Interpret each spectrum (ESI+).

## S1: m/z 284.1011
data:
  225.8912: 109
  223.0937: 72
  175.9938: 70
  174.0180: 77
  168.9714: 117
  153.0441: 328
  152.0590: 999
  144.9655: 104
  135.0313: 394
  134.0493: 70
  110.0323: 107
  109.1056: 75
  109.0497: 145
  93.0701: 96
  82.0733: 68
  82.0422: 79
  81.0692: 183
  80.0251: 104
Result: Ion formula probably C10H14N5O5+. Likely class: Purine nucleosides. It comes off at 41 s.
Peak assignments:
  135.0313 C5H3N4O+
  109.0497 C3H9O4+
  93.0701 C7H9+
  81.0692 C6H9+
  80.0251 C3H2N3+
Structure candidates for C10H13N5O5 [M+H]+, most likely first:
  0.26 Guanosine, Nc1nc2c(ncn2C2OC(CO)C(O)C2O)c(=O)[nH]1
  0.06 Crotonoside, Nc1nc(O)nc2c1ncn2C1OC(CO)C(O)C1O
  0.68 not listed

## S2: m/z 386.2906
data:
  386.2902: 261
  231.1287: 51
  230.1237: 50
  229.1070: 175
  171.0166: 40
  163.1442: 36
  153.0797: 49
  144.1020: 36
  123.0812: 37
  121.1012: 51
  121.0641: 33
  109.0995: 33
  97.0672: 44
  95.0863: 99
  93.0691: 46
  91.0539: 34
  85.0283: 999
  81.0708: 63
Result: Level 3: CAR 14:1;O | C21H39NO5 | [M+H]+. It comes off at 154 s.
Peak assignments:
  386.2902 C21H40NO5+ (precursor)
  229.1070 C11H17O5+
  121.1012 C9H13+
  95.0863 C7H11+
  93.0691 C7H9+
  85.0283 C4H5O2+
  81.0708 C6H9+

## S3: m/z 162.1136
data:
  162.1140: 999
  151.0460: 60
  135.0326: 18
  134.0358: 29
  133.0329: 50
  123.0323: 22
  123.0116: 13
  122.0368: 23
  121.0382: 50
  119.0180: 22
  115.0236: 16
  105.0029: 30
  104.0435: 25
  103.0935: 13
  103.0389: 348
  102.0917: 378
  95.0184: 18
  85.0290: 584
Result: Composition C7H16NO3+; not identified further. It comes off at 20 s.
Peak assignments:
  162.1140 C7H16NO3+ (precursor)
  103.0389 C4H7O3+ (loss of C3H9N)
  102.0917 C5H12NO+ (loss of C2H4O2)
  85.0290 C4H5O2+ (loss of C3H11NO)

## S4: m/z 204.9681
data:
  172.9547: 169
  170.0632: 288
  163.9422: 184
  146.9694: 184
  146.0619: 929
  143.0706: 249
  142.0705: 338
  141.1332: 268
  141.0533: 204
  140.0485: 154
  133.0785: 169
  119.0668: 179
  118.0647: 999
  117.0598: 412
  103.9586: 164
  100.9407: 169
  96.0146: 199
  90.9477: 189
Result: No confident match or formula. It comes off at 118 s.

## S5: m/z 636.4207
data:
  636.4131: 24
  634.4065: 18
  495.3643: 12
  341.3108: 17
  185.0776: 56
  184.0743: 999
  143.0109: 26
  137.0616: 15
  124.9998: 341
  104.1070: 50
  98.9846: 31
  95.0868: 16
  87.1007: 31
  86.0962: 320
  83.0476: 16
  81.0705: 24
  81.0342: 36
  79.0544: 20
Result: Composition C32H63NO9P+; not identified further. Likely class: Glycerophospholipids. It comes off at 207 s.
Peak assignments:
  104.1070 C5H14NO+
  86.0962 C5H12N+

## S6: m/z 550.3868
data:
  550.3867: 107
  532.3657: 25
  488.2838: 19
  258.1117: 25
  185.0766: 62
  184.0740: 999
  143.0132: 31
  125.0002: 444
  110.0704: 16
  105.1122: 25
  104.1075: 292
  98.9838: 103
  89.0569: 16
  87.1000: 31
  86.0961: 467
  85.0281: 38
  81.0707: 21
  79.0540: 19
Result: Lipid: LPC 20:1 (C28H56NO7P, [M+H]+). It comes off at 198 s.
Peak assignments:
  550.3867 C28H57NO7P+ (precursor)
  104.1075 C5H14NO+
  98.9838 H4O4P+
  86.0961 C5H12N+

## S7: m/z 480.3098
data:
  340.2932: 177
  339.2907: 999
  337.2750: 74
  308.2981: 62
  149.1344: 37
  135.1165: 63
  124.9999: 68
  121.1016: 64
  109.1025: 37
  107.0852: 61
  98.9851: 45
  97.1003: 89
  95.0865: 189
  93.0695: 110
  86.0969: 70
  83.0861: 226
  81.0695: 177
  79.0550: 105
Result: lysophosphatidylethanolamine; LPE 18:1; C23H46NO7P; [M+H]+. Double-bond position and branching are not determined. It comes off at 178 s.
Peak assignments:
  339.2907 C21H39O3+
  337.2750 C21H37O3+
  308.2981 C20H38NO+
  135.1165 C10H15+
  121.1016 C9H13+
  107.0852 C8H11+
  98.9851 H4O4P+
  97.1003 C7H13+
  95.0865 C7H11+
  93.0695 C7H9+
  83.0861 C6H11+
  81.0695 C6H9+
  79.0550 C6H7+

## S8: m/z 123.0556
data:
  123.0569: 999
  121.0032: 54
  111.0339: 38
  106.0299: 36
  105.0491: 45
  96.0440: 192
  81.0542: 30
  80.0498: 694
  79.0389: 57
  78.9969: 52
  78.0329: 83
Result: C6H6N2O, seen as [M+H]+; assigned to Nicotinamide, NC(=O)c1cccnc1. Likely class: Pyridines and derivatives. It comes off at 81 s.
Peak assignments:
  123.0569 C6H7N2O+ (precursor)
  106.0299 C6H4NO+ (loss of NH3)
  96.0440 C5H6NO+ (loss of HCN)
  80.0498 C5H6N+ (loss of HNCO)
  78.0329 C5H4N+ (loss of CH3NO)
Structure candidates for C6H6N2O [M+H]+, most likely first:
  0.90 Nicotinamide, NC(=O)c1cccnc1
  0.10 not listed

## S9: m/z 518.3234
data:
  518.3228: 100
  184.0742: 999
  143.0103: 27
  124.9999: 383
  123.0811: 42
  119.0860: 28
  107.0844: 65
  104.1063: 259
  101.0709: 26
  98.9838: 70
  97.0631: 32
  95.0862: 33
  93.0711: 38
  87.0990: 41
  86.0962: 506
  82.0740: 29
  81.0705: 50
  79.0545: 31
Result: Lipid: LPC 18:3 (C26H48NO7P, [M+H]+). It comes off at 167 s.
Peak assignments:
  518.3228 C26H49NO7P+ (precursor)
  123.0811 C8H11O+
  107.0844 C8H11+
  104.1063 C5H14NO+
  98.9838 H4O4P+
  86.0962 C5H12N+
  81.0705 C6H9+

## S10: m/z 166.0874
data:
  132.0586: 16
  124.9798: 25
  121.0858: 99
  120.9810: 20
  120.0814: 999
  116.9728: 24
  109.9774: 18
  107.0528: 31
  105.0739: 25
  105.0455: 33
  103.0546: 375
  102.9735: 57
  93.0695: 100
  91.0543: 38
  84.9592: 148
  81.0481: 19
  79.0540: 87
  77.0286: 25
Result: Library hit: Phenylalanine; C9H11NO2; [M+H]+; NC(Cc1ccccc1)C(=O)O. A positional isomer or stereoisomer could give the same spectrum. Belongs to Carboxylic acids and derivatives. It comes off at 59 s.
Peak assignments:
  120.0814 C8H10N+ phenylalanine immonium
  103.0546 C8H7+ (loss of CH5NO2)
  93.0695 C7H9+ from *Cc1ccccc1
  91.0543 C7H7+ benzyl/tropylium
  79.0540 C6H7+ from *c1ccccc1

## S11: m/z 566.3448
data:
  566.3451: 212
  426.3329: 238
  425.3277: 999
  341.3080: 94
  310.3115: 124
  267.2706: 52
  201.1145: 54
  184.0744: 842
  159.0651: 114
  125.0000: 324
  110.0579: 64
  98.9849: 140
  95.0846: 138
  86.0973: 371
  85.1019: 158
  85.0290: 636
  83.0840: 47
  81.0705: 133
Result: Composition C27H53NO9P+; not identified further. Likely class: Glycerophospholipids. It comes off at 203 s.
Peak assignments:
  566.3451 C27H53NO9P+ (precursor)
  425.3277 C25H45O5+
  310.3115 C20H40NO+
  267.2706 C18H35O+
  159.0651 C7H11O4+
  98.9849 H4O4P+
  95.0846 C7H11+
  86.0973 C5H12N+
  85.1019 C6H13+
  85.0290 C4H5O2+
  81.0705 C6H9+

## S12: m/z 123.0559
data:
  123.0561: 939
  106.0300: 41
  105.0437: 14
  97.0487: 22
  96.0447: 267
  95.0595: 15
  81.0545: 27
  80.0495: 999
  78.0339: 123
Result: Composition C6H7N2O+; not identified further. Likely class: Pyridines and derivatives. It comes off at 22 s.
Peak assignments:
  123.0561 C6H7N2O+ (precursor)
  106.0300 C6H4NO+ (loss of NH3)
  96.0447 C5H6NO+ (loss of HCN)
  80.0495 C5H6N+ (loss of HNCO)
  78.0339 C5H4N+ (loss of CH3NO)

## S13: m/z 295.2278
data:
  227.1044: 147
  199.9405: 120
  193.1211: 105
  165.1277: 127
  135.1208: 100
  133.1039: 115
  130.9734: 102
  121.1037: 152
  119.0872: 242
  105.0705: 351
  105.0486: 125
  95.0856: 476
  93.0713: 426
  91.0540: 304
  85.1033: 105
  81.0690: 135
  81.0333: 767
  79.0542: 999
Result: Composition C18H31O3+; not identified further. It comes off at 189 s.
Peak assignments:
  193.1211 C12H17O2+
  165.1277 C11H17O+
  119.0872 C9H11+
  105.0705 C8H9+
  95.0856 C7H11+
  93.0713 C7H9+
  91.0540 C7H7+
  81.0690 C6H9+
  81.0333 C5H5O+
  79.0542 C6H7+

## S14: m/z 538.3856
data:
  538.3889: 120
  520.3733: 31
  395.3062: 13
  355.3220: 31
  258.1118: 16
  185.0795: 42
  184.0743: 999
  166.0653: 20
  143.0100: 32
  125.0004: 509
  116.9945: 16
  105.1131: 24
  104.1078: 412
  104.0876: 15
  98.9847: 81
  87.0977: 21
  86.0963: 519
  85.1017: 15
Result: [M+H]+ of LPC 19:0, C27H56NO7P (rule-based lipid annotation). It comes off at 202 s.
Peak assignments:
  538.3889 C27H57NO7P+ (precursor)
  104.1078 C5H14NO+
  98.9847 H4O4P+
  86.0963 C5H12N+

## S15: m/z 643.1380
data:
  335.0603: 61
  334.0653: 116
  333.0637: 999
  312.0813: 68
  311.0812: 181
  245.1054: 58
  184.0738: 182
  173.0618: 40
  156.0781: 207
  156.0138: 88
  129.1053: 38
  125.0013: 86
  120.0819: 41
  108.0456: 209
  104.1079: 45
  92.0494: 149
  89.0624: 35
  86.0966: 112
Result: Composition C24H28N8NaO8S2+; not identified further. Likely class: Benzene and substituted derivatives. It comes off at 147 s.
Peak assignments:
  120.0819 C8H10N+
  108.0456 C6H6NO+
  104.1079 C5H14NO+
  92.0494 C6H6N+
  86.0966 C5H12N+

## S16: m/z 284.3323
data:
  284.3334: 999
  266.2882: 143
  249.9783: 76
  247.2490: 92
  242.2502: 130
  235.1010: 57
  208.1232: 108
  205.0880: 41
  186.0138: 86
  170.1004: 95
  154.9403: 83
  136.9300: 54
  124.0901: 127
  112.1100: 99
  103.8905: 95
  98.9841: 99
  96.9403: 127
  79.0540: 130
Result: No annotation. It comes off at 207 s.

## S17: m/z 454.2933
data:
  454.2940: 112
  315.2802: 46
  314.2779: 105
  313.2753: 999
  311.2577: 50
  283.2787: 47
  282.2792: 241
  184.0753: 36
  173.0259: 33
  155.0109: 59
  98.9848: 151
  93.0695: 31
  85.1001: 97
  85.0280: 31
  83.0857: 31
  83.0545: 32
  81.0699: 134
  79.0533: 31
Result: Fragments are those of a lysophosphatidylethanolamine. Mass fits LPE 16:0, C21H44NO7P, as [M+H]+. The spectrum gives chain length, not branching or attachment site. It comes off at 175 s.
Peak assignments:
  454.2940 C21H45NO7P+ (precursor)
  313.2753 C19H37O3+
  311.2577 C19H35O3+
  282.2792 C18H36NO+
  155.0109 C3H8O5P+
  98.9848 H4O4P+
  85.1001 C6H13+
  81.0699 C6H9+

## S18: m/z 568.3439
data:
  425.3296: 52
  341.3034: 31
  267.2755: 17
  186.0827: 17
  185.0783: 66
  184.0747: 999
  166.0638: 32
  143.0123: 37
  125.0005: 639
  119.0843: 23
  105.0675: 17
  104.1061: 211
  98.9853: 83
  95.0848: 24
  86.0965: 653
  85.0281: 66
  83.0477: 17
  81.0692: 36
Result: [M+H]+ of C30H50NO7P. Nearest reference: LPC 22:6; the fit is partial. Class: lysophosphatidylcholine. It comes off at 193 s.
Peak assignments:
  104.1061 C5H14NO+
  98.9853 H4O4P+
  86.0965 C5H12N+

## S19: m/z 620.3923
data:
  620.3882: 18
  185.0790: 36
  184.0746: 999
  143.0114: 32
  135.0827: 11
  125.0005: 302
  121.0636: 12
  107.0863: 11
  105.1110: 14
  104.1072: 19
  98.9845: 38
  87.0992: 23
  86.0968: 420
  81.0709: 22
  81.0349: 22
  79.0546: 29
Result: Composition C31H59NO9P+; not identified further. Likely class: Glycerophospholipids. It comes off at 192 s.
Peak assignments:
  620.3882 C31H59NO9P+ (precursor)
  86.0968 C5H12N+

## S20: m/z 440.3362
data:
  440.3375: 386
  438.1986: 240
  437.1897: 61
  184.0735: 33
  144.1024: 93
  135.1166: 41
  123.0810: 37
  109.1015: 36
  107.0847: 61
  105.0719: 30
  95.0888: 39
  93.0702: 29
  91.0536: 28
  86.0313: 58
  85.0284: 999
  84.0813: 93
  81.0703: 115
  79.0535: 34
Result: Fragments are those of a acylcarnitine. Mass fits CAR 18:2;O, C25H45NO5, as [M+H]+. It comes off at 167 s.
Peak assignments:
  440.3375 C25H46NO5+ (precursor)
  144.1024 C7H14NO2+
  135.1166 C10H15+
  107.0847 C8H11+
  85.0284 C4H5O2+
  84.0813 C5H10N+
  81.0703 C6H9+

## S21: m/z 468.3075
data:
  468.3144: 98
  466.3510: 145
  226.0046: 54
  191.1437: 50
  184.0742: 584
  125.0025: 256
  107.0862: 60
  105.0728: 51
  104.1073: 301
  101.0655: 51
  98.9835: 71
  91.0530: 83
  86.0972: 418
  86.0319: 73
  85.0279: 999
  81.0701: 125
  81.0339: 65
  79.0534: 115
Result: Level 3: LPC 14:0 | C22H46NO7P | [M+H]+. It comes off at 167 s.
Peak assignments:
  468.3144 C22H47NO7P+ (precursor)
  191.1437 C13H19O+
  107.0862 C8H11+
  104.1073 C5H14NO+
  98.9835 H4O4P+
  91.0530 C7H7+
  86.0972 C5H12N+
  85.0279 C4H5O2+
  81.0701 C6H9+
  81.0339 C5H5O+
  79.0534 C6H7+

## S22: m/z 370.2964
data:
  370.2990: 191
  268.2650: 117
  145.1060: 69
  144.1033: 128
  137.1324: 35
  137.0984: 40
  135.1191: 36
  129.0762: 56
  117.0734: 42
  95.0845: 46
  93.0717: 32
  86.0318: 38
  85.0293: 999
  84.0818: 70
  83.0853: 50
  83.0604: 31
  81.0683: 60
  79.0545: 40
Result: Level 3: CAR 14:1 | C21H39NO4 | [M+H]+. It comes off at 164 s.
Peak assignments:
  370.2990 C21H40NO4+ (precursor)
  268.2650 C17H34NO+
  144.1033 C7H14NO2+
  95.0845 C7H11+
  85.0293 C4H5O2+
  84.0818 C5H10N+
  83.0853 C6H11+
  79.0545 C6H7+

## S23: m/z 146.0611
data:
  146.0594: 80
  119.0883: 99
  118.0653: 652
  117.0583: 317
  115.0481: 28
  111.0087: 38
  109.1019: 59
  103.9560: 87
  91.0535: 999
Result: Composition C9H8NO+; not identified further. It comes off at 145 s.
Peak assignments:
  146.0594 C9H8NO+ (precursor)
  118.0653 C8H8N+ (loss of CO)
  91.0535 C7H7+ (loss of C2HNO)

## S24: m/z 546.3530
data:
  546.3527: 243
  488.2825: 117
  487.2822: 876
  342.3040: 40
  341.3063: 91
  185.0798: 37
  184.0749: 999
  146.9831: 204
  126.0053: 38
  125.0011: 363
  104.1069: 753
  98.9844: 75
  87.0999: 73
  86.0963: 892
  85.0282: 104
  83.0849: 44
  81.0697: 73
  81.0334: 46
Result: Composition C26H54NNaO7P+; not identified further. Likely class: Glycerophospholipids. It comes off at 194 s.
Peak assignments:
  546.3527 C26H54NNaO7P+ (precursor)
  487.2822 C23H45NaO7P+ (loss of C3H9N)
  341.3063 C21H41O3+
  104.1069 C5H14NO+
  86.0963 C5H12N+
  85.0282 C4H5O2+
  83.0849 C6H11+
  81.0697 C6H9+
  81.0334 C5H5O+

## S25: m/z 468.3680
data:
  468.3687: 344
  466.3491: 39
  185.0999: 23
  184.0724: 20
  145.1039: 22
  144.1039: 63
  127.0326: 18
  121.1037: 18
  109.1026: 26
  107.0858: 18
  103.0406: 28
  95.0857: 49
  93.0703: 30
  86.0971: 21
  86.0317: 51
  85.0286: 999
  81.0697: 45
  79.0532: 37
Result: acylcarnitine; CAR 20:2;O; C27H49NO5; [M+H]+. Only the carbons, unsaturation and extra oxygens of the chain are known. It comes off at 173 s.
Peak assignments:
  468.3687 C27H50NO5+ (precursor)
  95.0857 C7H11+
  85.0286 C4H5O2+
  81.0697 C6H9+

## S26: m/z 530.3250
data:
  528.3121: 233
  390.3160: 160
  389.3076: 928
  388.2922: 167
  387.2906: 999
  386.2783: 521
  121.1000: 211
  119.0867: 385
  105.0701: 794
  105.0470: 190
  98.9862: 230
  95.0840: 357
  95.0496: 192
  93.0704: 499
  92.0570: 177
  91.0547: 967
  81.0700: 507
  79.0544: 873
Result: Composition C27H49NO7P+; not identified further. Likely class: Glycerophospholipids. It comes off at 187 s.
Peak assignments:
  390.3160 C21H45NO3P+
  389.3076 C25H41O3+
  387.2906 C25H39O3+
  119.0867 C9H11+
  105.0701 C8H9+
  95.0496 C6H7O+
  93.0704 C7H9+
  91.0547 C7H7+
  81.0700 C6H9+
  79.0544 C6H7+

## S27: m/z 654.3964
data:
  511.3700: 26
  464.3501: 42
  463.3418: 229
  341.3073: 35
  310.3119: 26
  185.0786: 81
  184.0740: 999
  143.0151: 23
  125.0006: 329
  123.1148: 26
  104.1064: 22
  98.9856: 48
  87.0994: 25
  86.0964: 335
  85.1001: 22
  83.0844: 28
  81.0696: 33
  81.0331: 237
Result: Composition C31H61NO11P+; not identified further. This ion alone may not settle the call. It comes off at 202 s.
Peak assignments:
  464.3501 C24H51NO5P+
  463.3418 C28H47O5+
  98.9856 H4O4P+
  86.0964 C5H12N+
  81.0331 C5H5O+

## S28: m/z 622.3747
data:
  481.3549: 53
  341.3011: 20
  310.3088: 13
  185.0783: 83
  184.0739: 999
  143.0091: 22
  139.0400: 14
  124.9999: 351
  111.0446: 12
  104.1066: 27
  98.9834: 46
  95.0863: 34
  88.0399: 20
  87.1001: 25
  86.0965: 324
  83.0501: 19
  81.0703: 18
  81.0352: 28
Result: Composition C30H57NO10P+; not identified further. Likely class: Glycerophospholipids. It comes off at 202 s.
Peak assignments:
  481.3549 C28H49O6+
  98.9834 H4O4P+
  86.0965 C5H12N+

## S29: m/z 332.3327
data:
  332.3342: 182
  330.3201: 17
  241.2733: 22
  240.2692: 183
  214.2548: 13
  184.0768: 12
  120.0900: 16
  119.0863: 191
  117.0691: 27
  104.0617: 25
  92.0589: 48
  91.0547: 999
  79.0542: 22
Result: Benzyl-dimethyl-tetradecylammonium, CCCCCCCCCCCCCC[N+](C)(C)Cc1ccccc1 or a close isomer (C23H42N, [M]+). Likely class: Benzene and substituted derivatives. It comes off at 185 s.
Peak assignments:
  332.3342 C23H42N+ (precursor)
  240.2692 C16H34N+ (loss of C7H8)
  119.0863 C9H11+
  91.0547 C7H7+
Structure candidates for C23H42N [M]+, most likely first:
  0.95 Benzyl-dimethyl-tetradecylammonium, CCCCCCCCCCCCCC[N+](C)(C)Cc1ccccc1
  0.05 not listed

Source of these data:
Organism or sample type: Mus musculus
Mass spectrometer: maXis
Health: uninfected control
Material: heart tissue
Data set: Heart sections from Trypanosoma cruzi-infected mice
